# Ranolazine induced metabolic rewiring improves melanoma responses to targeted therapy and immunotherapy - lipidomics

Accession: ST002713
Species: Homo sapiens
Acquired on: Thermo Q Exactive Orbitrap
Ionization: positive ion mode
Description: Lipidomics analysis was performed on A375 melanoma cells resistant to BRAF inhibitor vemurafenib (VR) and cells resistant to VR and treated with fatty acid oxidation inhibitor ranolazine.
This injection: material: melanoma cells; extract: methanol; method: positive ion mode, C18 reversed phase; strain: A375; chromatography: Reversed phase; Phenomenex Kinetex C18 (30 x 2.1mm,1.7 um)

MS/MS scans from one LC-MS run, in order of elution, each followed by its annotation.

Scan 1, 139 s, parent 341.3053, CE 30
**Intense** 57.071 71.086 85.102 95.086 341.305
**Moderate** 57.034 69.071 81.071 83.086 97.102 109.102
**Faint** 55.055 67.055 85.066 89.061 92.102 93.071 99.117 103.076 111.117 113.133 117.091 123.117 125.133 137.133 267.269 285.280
Composition C21H41O3+; not identified further. Class: Glycerolipids. Confidence 1.00.
Peak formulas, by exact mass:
- 341.305: C21H41O3+ (precursor)
- 285.280: C18H37O2+
- 137.133: C10H17+
- 123.117: C9H15+
- 111.117: C8H15+
- 109.102: C8H13+
- 103.076: C5H11O2+
- 99.117: C7H15+
- 97.102: C7H13+
- 95.086: C7H11+
- 85.102: C6H13+
- 83.086: C6H11+
- 81.071: C6H9+
- 71.086: C5H11+
- 69.071: C5H9+
- 67.055: C5H7+
- 57.071: C4H9+
- 57.034: C3H5O+
- 55.055: C4H7+

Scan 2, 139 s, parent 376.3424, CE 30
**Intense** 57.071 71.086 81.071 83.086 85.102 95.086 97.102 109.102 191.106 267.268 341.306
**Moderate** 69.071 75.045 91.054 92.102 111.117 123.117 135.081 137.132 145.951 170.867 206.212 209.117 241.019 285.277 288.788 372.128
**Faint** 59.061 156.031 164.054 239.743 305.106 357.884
Lipid MG 18:0 (C21H42O4, [M+NH4]+); chains and positions are not fixed. Confidence 0.91.
Peak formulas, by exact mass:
- 341.306: C21H41O3+
- 267.268: C18H35O+
- 137.132: C10H17+
- 135.081: C9H11O+
- 123.117: C9H15+
- 111.117: C8H15+
- 109.102: C8H13+
- 97.102: C7H13+
- 95.086: C7H11+
- 91.054: C7H7+
- 85.102: C6H13+
- 83.086: C6H11+
- 81.071: C6H9+
- 75.045: C3H7O2+
- 71.086: C5H11+
- 69.071: C5H9+
- 57.071: C4H9+

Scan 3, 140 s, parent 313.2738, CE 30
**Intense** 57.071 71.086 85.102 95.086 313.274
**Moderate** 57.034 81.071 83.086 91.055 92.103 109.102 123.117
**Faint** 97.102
Composition C19H37O3+; not identified further. Class: Glycerolipids. May be an in-source fragment. Confidence 1.00.
Peak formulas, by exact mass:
- 313.274: C19H37O3+ (precursor)
- 123.117: C9H15+
- 109.102: C8H13+
- 97.102: C7H13+
- 95.086: C7H11+
- 91.055: C7H7+
- 85.102: C6H13+
- 83.086: C6H11+
- 81.071: C6H9+
- 71.086: C5H11+
- 57.071: C4H9+
- 57.034: C3H5O+

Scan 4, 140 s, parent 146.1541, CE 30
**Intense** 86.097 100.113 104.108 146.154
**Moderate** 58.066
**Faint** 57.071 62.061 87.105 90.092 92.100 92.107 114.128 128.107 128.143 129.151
C8H20NO+; most likely C8H19NO as [M+H]+. No structure assigned. Class: Organonitrogen compounds. Confidence 0.90.
Peak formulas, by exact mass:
- 146.154: C8H20NO+ (precursor)
- 128.143: C8H18N+
- 114.128: C7H16N+
- 104.108: C5H14NO+
- 100.113: C6H14N+
- 90.092: C4H12NO+
- 86.097: C5H12N+
- 62.061: C2H8NO+
- 58.066: C3H8N+
Possible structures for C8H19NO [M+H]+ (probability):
- N-ethyl-N-propylpropan-1-amine oxide, CCC[N+]([O-])(CC)CCC 31%
- CCCC[N+](C)([O-])CCC (in silico) 6%
- not listed 63%

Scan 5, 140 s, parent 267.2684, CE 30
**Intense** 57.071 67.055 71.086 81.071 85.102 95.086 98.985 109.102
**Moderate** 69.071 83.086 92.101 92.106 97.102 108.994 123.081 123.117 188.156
Composition C18H35O+; not identified further. Class: Fatty Acyls. Confidence 1.00.
Peak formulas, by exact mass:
- 123.117: C9H15+
- 109.102: C8H13+
- 97.102: C7H13+
- 95.086: C7H11+
- 85.102: C6H13+
- 83.086: C6H11+
- 81.071: C6H9+
- 71.086: C5H11+
- 69.071: C5H9+
- 67.055: C5H7+
- 57.071: C4H9+

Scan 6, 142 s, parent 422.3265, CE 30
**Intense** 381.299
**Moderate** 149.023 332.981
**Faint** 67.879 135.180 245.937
No annotation.

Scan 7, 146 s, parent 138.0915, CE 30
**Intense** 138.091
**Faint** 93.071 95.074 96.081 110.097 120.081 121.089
Composition C8H12NO+; not identified further. Confidence 1.00.
Peak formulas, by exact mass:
- 138.091: C8H12NO+ (precursor)
- 121.089: C8H11N+•
- 120.081: C8H10N+
- 110.097: C7H12N+
- 96.081: C6H10N+
- 93.071: C7H9+

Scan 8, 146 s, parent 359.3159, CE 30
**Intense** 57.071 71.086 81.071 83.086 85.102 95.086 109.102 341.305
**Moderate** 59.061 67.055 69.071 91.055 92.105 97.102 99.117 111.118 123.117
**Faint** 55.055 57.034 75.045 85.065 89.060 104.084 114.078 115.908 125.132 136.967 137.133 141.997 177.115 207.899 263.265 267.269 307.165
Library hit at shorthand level: MG 18:0 | C21H42O4 | [M+H]+. The spectrum gives chain length, not branching or attachment site. (monoacylglycerol).
Peak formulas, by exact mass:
- 137.133: C10H17+
- 123.117: C9H15+
- 111.118: C8H15+
- 109.102: C8H13+
- 99.117: C7H15+
- 97.102: C7H13+
- 95.086: C7H11+
- 85.102: C6H13+
- 85.065: C5H9O+
- 83.086: C6H11+
- 81.071: C6H9+
- 75.045: C3H7O2+
- 71.086: C5H11+
- 69.071: C5H9+
- 67.055: C5H7+
- 57.071: C4H9+
- 57.034: C3H5O+
- 55.055: C4H7+

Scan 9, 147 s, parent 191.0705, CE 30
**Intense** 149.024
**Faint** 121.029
Composition C11H11O3+; not identified further. Confidence 0.99.
Peak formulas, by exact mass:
- 149.024: C8H5O3+
Possible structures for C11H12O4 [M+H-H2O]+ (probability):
- 2-propoxycarbonylbenzoic acid, CCCOC(=O)c1ccccc1C(=O)O 40%
- not listed 60%

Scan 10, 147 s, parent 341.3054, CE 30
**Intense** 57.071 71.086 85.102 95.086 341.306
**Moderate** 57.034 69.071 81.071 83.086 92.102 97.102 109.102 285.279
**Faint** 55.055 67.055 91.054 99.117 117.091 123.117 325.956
Composition C21H41O3+; not identified further. Class: Glycerolipids. Confidence 1.00.
Peak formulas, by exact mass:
- 341.306: C21H41O3+ (precursor)
- 285.279: C18H37O2+
- 123.117: C9H15+
- 117.091: C6H13O2+
- 109.102: C8H13+
- 99.117: C7H15+
- 97.102: C7H13+
- 95.086: C7H11+
- 91.054: C7H7+
- 85.102: C6H13+
- 83.086: C6H11+
- 81.071: C6H9+
- 71.086: C5H11+
- 69.071: C5H9+
- 67.055: C5H7+
- 57.071: C4H9+
- 57.034: C3H5O+
- 55.055: C4H7+

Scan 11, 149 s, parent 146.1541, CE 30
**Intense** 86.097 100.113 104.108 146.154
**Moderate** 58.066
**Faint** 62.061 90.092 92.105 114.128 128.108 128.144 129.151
C8H20NO+; most likely C8H19NO as [M+H]+. No structure assigned. Class: Organonitrogen compounds. Confidence 0.90.
Peak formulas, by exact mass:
- 146.154: C8H20NO+ (precursor)
- 128.144: C8H18N+
- 114.128: C7H16N+
- 104.108: C5H14NO+
- 100.113: C6H14N+
- 86.097: C5H12N+
- 62.061: C2H8NO+
- 58.066: C3H8N+
Possible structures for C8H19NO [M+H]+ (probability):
- N-ethyl-N-propylpropan-1-amine oxide, CCC[N+]([O-])(CC)CCC 31%
- CCCC[N+](C)([O-])CCC (in silico) 6%
- not listed 63%

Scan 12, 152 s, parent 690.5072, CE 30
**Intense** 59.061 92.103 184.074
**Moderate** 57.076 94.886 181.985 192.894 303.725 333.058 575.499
Fragments are those of a phosphatidylcholine. Mass fits PC 29:1, C37H72NO8P, as [M+H]+. Sum composition; the individual chains are not resolved.
Peak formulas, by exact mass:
- 184.074: C5H15NO4P+
- 181.985: C3H5NO6P+

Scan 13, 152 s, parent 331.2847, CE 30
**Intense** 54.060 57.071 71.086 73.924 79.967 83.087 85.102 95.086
Composition C19H39O4+; not identified further. Confidence 0.99.
Peak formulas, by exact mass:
- 95.086: C7H11+
- 85.102: C6H13+
- 83.087: C6H11+
- 71.086: C5H11+
- 57.071: C4H9+

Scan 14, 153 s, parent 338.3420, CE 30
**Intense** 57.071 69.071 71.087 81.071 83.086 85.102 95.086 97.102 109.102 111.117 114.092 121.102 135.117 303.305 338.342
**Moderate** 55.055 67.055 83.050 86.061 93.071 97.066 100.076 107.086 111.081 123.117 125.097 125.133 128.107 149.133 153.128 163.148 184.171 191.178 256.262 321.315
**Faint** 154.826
FA 22:1 amide, C22H43NO, [M+H]+ (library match). Compound class: fatty acid amide.
Peak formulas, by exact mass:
- 338.342: C22H44NO+ (precursor)
- 303.305: C22H39+
- 184.171: C11H22NO+
- 149.133: C11H17+
- 135.117: C10H15+
- 128.107: C7H14NO+
- 125.133: C9H17+
- 125.097: C8H13O+
- 123.117: C9H15+
- 121.102: C9H13+
- 114.092: C6H12NO+
- 111.117: C8H15+
- 111.081: C7H11O+
- 109.102: C8H13+
- 107.086: C8H11+
- 100.076: C5H10NO+
- 97.102: C7H13+
- 97.066: C6H9O+
- 95.086: C7H11+
- 93.071: C7H9+
- 86.061: C4H8NO+
- 85.102: C6H13+
- 83.086: C6H11+
- 81.071: C6H9+
- 71.087: C5H11+
- 69.071: C5H9+
- 67.055: C5H7+
- 57.071: C4H9+
- 55.055: C4H7+

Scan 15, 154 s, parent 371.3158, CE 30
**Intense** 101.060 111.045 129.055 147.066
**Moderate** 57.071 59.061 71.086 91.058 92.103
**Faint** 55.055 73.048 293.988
Di(2-ethylhexyl) adipate, C22H42O4, [M+H]+, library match (level 2). SMILES CCCCC(CC)COC(=O)CCCCC(=O)OCC(CC)CCCC Stereochemistry is not determined. Class: Lipids and lipid-like molecules > Fatty Acyls.
Peak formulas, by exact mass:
- 147.066: C6H11O4+
- 129.055: C6H9O3+
- 111.045: C6H7O2+
- 101.060: C5H9O2+
- 71.086: C5H11+
- 57.071: C4H9+
- 55.055: C4H7+

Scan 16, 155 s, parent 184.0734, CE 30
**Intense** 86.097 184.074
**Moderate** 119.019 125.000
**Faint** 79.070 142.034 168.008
Composition C5H15NO4P+; not identified further. May be an in-source fragment. Confidence 1.00.
Peak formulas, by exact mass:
- 184.074: C5H15NO4P+ (precursor)
- 125.000: C2H6O4P+
- 86.097: C5H12N+

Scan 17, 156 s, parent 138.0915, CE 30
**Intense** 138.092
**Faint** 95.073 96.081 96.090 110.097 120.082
C8H12NO+; most likely C8H11NO as [M+H]+. No structure assigned. Confidence 0.78.
Peak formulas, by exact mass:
- 138.092: C8H12NO+ (precursor)
- 120.082: C8H10N+
- 110.097: C7H12N+
- 96.081: C6H10N+

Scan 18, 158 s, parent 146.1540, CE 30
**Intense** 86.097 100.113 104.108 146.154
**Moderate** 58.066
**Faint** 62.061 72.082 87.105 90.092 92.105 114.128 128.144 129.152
C8H20NO+; most likely C8H19NO as [M+H]+. No structure assigned. Class: Organonitrogen compounds. Confidence 0.90.
Peak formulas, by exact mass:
- 146.154: C8H20NO+ (precursor)
- 128.144: C8H18N+
- 104.108: C5H14NO+
- 100.113: C6H14N+
- 90.092: C4H12NO+
- 86.097: C5H12N+
- 62.061: C2H8NO+
- 58.066: C3H8N+
Possible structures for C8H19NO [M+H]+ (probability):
- N-ethyl-N-propylpropan-1-amine oxide, CCC[N+]([O-])(CC)CCC 31%
- CCCC[N+](C)([O-])CCC (in silico) 6%
- not listed 63%
